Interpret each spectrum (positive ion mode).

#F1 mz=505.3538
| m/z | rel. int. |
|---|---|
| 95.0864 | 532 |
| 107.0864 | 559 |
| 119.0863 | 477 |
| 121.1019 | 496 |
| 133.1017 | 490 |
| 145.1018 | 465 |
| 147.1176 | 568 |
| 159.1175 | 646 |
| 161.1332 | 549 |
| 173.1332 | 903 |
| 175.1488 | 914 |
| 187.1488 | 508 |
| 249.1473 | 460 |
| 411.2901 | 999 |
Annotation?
Fragment formulas: 411.2901 C27H39O3+, 175.1488 C13H19+, 173.1332 C13H17+, 159.1175 C12H15+. C30H49O6+; most likely C30H48O6 as [M+H]+. No structure assigned. Class: Prenol lipids. Retention time: 18.2 min.

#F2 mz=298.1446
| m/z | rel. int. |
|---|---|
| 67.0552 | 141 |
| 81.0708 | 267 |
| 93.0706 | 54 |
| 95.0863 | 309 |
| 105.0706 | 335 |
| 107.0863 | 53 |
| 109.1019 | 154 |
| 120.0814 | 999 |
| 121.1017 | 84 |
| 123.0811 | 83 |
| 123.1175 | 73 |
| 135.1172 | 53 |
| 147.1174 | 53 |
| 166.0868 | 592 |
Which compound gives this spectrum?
Main product ions: 166.0868 C9H12NO2+, 120.0814 C8H10N+, 105.0706 C8H9+. C18H20NO3+; most likely C18H19NO3 as [M+H]+. No structure assigned. Class: Carboxylic acids and derivatives. Retention time: 17.8 min.

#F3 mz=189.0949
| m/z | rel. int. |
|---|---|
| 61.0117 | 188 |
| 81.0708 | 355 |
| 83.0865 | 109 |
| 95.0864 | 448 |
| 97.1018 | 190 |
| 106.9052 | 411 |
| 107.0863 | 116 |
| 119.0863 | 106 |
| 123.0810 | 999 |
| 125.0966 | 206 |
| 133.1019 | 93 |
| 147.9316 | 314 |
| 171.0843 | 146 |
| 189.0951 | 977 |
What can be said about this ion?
Fragment formulas: 123.0810 C8H11O+, 95.0864 C7H11+. Composition C9H17O2S+; not identified further. Possibly formed in the source. Retention time: 18.7 min.

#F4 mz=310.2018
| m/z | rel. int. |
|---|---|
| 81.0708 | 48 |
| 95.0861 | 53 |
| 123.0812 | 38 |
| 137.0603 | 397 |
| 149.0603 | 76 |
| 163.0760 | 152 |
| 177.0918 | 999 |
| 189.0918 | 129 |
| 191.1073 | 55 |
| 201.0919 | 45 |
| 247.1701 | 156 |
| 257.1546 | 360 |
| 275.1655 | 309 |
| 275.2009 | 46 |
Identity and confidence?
Peaks explained: 257.1546 C17H21O2+, 177.0918 C11H13O2+, 137.0603 C8H9O2+. Composition C17H28NO4+; not identified further. Retention time: 18.4 min.

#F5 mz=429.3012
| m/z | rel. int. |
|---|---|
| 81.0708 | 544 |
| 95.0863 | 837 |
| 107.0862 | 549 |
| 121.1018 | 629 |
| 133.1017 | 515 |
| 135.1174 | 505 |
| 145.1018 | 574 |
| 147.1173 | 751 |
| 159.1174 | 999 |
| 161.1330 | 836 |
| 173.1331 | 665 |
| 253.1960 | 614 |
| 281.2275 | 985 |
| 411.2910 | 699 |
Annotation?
Fragments: 281.2275 C21H29+, 159.1174 C12H15+. Level 3: related to the [M+H]+ ion of Hecogenin, CC1CCC2(OC1)OC1CC3C4CCC5CC(O)CCC5(C)C4CC(=O)C3(C)C1C2C, with -H2 (-2.0157 Da). (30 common, 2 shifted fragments) So [M+H]+ of C27H40O4. The formula is firmer than the structure. Retention time: 17.9 min.

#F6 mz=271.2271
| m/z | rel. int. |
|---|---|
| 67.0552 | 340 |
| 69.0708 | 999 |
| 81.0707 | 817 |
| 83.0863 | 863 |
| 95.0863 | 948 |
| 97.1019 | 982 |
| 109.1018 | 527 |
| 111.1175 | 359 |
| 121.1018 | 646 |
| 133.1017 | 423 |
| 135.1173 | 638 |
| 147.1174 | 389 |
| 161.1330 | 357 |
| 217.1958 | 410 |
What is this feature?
Peaks explained: 97.1019 C7H13+, 69.0708 C5H9+. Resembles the [M+H]+ spectrum of FA 16:1 (m/z 255.2319); the precursor differs by +O. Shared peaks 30, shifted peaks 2. So [M+H]+ of C16H30O3. Suggests an extra oxygen (hydroxylated or oxidized form). The link is tentative. Retention time: 17.0 min.

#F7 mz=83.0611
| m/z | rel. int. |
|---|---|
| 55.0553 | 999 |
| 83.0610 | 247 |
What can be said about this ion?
No annotation. Retention time: 18.6 min.

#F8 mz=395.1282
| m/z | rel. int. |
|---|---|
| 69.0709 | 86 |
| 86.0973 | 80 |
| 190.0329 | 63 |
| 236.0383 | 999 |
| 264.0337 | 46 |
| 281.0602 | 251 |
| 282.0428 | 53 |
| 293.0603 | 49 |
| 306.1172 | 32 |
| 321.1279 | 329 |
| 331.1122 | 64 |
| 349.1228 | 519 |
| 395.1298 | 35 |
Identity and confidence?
Tentative composition C18H23N2O6S+. Retention time: 17.2 min.

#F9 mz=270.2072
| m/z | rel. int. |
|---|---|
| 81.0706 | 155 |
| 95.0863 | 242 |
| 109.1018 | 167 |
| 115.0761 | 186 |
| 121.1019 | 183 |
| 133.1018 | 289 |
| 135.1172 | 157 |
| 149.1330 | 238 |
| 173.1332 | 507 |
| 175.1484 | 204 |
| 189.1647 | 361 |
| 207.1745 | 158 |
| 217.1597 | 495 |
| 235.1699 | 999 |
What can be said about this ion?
Composition C15H28NO3+; not identified further. Retention time: 19.1 min.

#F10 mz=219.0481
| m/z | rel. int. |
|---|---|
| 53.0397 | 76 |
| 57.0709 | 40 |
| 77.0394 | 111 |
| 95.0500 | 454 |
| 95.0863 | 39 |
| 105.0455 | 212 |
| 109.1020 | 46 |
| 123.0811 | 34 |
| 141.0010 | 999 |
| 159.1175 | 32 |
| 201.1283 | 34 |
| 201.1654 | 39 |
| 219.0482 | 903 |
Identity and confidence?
C12H11O2S+; most likely C12H10O2S as [M+H]+. No structure assigned. Retention time: 18.7 min.
Candidates for C12H10O2S [M+H]+, with the chance of each: Diphenylsulfone, O=S(=O)(c1ccccc1)c1ccccc1, p=44%; something else, p=56%

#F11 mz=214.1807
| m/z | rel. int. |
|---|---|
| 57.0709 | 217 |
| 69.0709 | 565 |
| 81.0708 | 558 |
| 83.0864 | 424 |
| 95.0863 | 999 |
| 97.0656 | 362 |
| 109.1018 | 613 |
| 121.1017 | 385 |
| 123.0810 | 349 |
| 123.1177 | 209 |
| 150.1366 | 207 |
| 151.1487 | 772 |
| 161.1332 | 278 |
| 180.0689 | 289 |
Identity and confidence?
Fragment formulas: 151.1487 C11H19+, 95.0863 C7H11+. Composition C12H24NO2+; not identified further. Retention time: 18.0 min.

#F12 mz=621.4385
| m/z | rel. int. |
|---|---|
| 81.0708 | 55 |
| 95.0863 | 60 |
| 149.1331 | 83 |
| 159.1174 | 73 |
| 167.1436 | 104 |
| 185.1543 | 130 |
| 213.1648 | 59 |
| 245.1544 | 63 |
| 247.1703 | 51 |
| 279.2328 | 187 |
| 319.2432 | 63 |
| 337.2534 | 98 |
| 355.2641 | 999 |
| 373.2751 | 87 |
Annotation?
C36H61O8+; most likely C36H60O8 as [M+H]+. No structure assigned. Retention time: 17.0 min.
Candidates for C36H60O8 [M+H]+, with the chance of each: CC(CCC(=O)O)C1CCC2C3C(O)CC4CC(OC(=O)CCCCCCCCCCC(=O)O)CCC4(C)C3CC(O)C12C (in silico), p=19%; something else, p=81%

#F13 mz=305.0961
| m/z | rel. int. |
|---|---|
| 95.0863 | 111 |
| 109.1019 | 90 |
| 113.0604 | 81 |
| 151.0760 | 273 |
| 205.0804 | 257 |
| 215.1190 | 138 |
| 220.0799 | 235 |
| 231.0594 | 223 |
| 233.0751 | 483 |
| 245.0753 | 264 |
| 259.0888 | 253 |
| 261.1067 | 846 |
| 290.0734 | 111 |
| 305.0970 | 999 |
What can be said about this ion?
C15H17N2O3S+; most likely C15H16N2O3S as [M+H]+. No structure assigned. Retention time: 17.3 min.

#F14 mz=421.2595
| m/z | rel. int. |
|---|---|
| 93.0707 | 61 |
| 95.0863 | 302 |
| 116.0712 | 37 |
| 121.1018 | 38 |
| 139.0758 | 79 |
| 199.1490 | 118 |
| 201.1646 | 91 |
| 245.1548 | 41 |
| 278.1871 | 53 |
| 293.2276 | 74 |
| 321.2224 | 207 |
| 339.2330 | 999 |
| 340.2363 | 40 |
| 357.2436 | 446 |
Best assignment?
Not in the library, but it fragments like Digitoxigenin (CC12CCC(O)CC1CCC1C2CCC2(C)C(C3=CC(=O)OC3)CCC12O) offset by +46.0055 = +CH2O2. 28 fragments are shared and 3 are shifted. That gives C24H36O6 ([M+H]+). The scaffold is a hypothesis. Retention time: 18.6 min.

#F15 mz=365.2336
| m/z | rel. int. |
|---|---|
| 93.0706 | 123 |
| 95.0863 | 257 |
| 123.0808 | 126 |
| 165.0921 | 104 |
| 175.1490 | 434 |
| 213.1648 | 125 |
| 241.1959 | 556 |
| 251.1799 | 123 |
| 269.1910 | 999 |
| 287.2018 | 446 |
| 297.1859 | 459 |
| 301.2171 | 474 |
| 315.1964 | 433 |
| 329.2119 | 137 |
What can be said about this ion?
Assigned ions: 269.1910 C19H25O+, 241.1959 C18H25+. Composition C21H33O5+; not identified further. Retention time: 19.1 min.

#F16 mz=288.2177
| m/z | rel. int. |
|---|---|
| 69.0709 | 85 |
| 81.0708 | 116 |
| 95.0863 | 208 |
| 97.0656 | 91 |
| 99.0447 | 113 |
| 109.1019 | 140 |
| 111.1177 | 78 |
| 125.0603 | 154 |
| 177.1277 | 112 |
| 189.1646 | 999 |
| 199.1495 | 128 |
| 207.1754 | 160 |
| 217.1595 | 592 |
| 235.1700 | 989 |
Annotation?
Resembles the [M+H]+ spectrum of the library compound (NC(CCCCCC(=O)O)CCCCC(=O)O, m/z 246.1700); the precursor differs by +C3H6. (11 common, 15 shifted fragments) Ion C15H30NO4+, neutral C15H29NO4. Most simply C3H6 more (longer chain), position undetermined. The link is tentative. Retention time: 18.9 min.

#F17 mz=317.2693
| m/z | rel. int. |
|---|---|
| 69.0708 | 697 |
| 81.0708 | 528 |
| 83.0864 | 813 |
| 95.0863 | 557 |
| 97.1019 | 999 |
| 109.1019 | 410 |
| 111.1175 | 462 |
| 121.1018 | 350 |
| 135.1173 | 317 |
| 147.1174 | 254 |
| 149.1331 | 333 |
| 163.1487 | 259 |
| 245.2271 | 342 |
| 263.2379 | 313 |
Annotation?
Main product ions: 111.1175 C8H15+, 97.1019 C7H13+, 95.0863 C7H11+, 83.0864 C6H11+, 81.0708 C6H9+, 69.0708 C5H9+. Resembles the [M+H]+ spectrum of FA 18:1;O2 (m/z 315.2530); the precursor differs by +H2. (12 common, 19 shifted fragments) That gives C18H36O4 ([M+H]+). Most simply two more hydrogens (a reduced form), position undetermined. Treat the relationship as a lead only. Retention time: 18.8 min.

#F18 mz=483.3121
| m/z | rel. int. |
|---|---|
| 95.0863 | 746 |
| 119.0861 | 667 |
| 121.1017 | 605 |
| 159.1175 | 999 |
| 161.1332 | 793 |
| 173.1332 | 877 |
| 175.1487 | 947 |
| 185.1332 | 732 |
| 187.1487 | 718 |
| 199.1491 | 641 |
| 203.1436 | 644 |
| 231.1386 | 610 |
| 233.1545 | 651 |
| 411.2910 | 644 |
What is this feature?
Composition C30H43O5+; not identified further. Retention time: 19.5 min.

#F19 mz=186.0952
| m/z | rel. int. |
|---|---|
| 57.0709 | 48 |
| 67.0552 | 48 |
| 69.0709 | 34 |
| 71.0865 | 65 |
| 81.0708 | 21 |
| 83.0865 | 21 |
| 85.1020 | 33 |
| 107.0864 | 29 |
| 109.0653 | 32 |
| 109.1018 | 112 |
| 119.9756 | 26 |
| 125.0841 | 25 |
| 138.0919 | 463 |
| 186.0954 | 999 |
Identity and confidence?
Fragment formulas: 138.0919 C8H12NO+, 109.1018 C8H13+, 71.0865 C5H11+. Composition C9H16NOS+; not identified further. Retention time: 18.3 min.

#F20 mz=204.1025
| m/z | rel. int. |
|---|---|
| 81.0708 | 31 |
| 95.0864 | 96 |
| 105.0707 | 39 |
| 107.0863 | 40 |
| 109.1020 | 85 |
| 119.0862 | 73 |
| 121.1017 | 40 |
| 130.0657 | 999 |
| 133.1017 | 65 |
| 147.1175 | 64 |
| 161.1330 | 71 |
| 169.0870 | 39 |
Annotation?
Fragment formulas: 133.1017 C10H13+, 130.0657 C9H8N+, 119.0862 C9H11+, 95.0864 C7H11+. C12H14NO2+; most likely C12H13NO2 as [M+H]+. No structure assigned. Retention time: 18.7 min.
Candidates for C12H13NO2 [M+H]+, with the chance of each: Ethyl 3-indoleacetate, CCOC(=O)Cc1c[nH]c2ccccc12, p=48%; Methyl 3-(1H-indol-3-yl)propanoate, COC(=O)CCc1c[nH]c2ccccc12, p=7%; something else, p=45%

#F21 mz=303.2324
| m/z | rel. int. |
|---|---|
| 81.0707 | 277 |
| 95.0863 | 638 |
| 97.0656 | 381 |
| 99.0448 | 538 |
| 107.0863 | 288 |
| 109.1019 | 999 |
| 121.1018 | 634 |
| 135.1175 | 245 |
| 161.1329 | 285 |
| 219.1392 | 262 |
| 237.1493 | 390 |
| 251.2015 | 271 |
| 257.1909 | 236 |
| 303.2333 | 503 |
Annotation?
Composition C20H31O2+; not identified further. Retention time: 17.6 min.

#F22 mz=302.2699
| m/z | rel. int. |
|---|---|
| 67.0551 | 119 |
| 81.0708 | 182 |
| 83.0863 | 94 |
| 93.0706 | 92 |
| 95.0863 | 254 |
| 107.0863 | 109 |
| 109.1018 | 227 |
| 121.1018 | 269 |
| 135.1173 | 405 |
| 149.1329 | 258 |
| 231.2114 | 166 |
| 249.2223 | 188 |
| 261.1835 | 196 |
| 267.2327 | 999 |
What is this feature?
C17H36NO3+; most likely C17H32O3 as [M+NH4]+. No structure assigned. Retention time: 18.7 min.

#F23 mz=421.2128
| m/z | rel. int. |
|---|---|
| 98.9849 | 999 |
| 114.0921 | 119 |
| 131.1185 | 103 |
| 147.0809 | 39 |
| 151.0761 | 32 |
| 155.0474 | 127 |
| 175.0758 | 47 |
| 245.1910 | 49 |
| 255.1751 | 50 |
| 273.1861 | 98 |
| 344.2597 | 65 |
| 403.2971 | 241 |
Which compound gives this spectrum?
Composition C16H39O8P2+; not identified further. Retention time: 19.6 min.
Candidates for C8H19O4P [2M+H]+, with the chance of each: Di-n-butyl phosphate, CCCCOP(=O)(O)OCCCC, p=17%; something else, p=83%

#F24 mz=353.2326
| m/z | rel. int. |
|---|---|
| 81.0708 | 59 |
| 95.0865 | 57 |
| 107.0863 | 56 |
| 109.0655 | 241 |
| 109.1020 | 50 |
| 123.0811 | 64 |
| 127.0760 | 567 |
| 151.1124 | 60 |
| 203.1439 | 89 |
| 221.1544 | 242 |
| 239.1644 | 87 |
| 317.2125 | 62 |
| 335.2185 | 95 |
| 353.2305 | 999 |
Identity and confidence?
Not annotated. Retention time: 18.1 min.

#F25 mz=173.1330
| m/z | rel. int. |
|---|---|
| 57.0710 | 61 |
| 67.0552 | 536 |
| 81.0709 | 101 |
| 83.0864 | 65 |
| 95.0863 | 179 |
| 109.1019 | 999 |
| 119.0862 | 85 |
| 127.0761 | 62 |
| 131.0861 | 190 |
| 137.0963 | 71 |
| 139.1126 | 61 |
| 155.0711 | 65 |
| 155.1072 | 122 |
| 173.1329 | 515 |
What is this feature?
Composition C13H17+; not identified further. Retention time: 19.0 min.

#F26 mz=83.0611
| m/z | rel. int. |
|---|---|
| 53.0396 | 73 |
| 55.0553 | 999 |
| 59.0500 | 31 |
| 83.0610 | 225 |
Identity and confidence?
Unknown. Retention time: 18.4 min.

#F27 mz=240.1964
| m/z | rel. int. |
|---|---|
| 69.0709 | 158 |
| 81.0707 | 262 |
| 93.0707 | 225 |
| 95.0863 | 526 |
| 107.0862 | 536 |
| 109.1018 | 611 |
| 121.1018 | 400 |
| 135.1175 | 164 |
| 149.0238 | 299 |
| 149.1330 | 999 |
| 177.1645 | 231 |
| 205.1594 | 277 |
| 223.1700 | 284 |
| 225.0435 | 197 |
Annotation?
Composition C14H26NO2+; not identified further. Retention time: 17.8 min.

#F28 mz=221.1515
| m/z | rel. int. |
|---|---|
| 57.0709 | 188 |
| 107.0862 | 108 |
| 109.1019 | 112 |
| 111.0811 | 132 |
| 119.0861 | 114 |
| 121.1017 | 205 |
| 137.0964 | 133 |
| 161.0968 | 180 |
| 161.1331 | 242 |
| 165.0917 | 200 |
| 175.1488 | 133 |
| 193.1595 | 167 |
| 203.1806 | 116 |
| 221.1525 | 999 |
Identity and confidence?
Peaks explained: 161.1331 C12H17+, 137.0964 C9H13O+, 121.1017 C9H13+, 57.0709 C4H9+. Composition C12H22NaO2+; not identified further. Retention time: 19.5 min.

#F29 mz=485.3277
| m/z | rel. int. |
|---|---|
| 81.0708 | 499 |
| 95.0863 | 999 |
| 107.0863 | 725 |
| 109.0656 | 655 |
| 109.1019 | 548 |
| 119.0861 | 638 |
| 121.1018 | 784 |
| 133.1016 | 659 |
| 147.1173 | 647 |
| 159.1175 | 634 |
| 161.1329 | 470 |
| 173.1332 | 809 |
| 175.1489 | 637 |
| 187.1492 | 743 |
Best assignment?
Level 3: related to the [M+H]+ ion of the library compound, COC(=O)C1(C)CCC2(C)CCC3(C)C(=C2C1)CC(=O)C1C2(C)CCC(=O)C(C)(C)C2CCC13C, with +O -CH2 (+1.9793 Da). 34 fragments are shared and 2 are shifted. So [M+H]+ of C30H44O5. The link is tentative. Retention time: 19.2 min.

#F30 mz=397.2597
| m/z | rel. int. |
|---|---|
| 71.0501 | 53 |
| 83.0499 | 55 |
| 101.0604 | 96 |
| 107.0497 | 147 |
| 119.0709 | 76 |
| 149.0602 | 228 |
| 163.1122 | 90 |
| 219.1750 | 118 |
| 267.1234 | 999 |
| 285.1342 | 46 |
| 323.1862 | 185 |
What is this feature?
Composition C22H37O6+; not identified further. Retention time: 19.3 min.

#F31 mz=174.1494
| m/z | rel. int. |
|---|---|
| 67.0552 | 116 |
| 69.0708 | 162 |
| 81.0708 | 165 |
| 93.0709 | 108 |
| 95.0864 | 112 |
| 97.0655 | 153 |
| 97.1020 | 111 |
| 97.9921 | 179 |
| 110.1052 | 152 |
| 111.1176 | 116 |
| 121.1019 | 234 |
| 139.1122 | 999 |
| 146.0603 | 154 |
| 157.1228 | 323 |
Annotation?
C9H20NO2+; most likely C9H16O2 as [M+NH4]+. No structure assigned. Retention time: 19.0 min.
Candidates for C9H16O2 [M+NH4]+, with the chance of each: -Nonanolactone, CCCCCC1CCC(=O)O1, p=14%; 3-Methyl-4-octanolide, CCCCC1OC(=O)CC1C, p=11%; 6-methyl-6-propyloxan-2-one, CCCC1(C)CCCC(=O)O1, p=7%; 6,6-diethyloxan-2-one, CCC1(CC)CCCC(=O)O1, p=6%; 4-methyl-4-pentyloxetan-2-one, CCCCCC1(C)CC(=O)O1, p=4%; something else, p=58%

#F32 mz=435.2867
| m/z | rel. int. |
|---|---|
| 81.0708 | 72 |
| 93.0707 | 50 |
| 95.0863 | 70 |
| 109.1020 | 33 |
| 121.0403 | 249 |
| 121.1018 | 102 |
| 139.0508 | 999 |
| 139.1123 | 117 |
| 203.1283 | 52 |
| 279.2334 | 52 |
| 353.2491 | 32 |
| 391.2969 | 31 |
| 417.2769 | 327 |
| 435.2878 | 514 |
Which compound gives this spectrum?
Fragments: 417.2769 C24H37N2O4+, 139.1123 C9H15O+, 139.0508 C6H7N2O2+, 121.1018 C9H13+, 121.0403 C6H5N2O+, 81.0708 C6H9+. Composition C24H39N2O5+; not identified further. Retention time: 17.3 min.

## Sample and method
Source given for the study: C57BL/6
Mass spectrometer: Q-Exactive
Study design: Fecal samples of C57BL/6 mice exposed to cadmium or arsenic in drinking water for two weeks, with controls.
Method: nanoLC Q-Exactive positive DDA
Title: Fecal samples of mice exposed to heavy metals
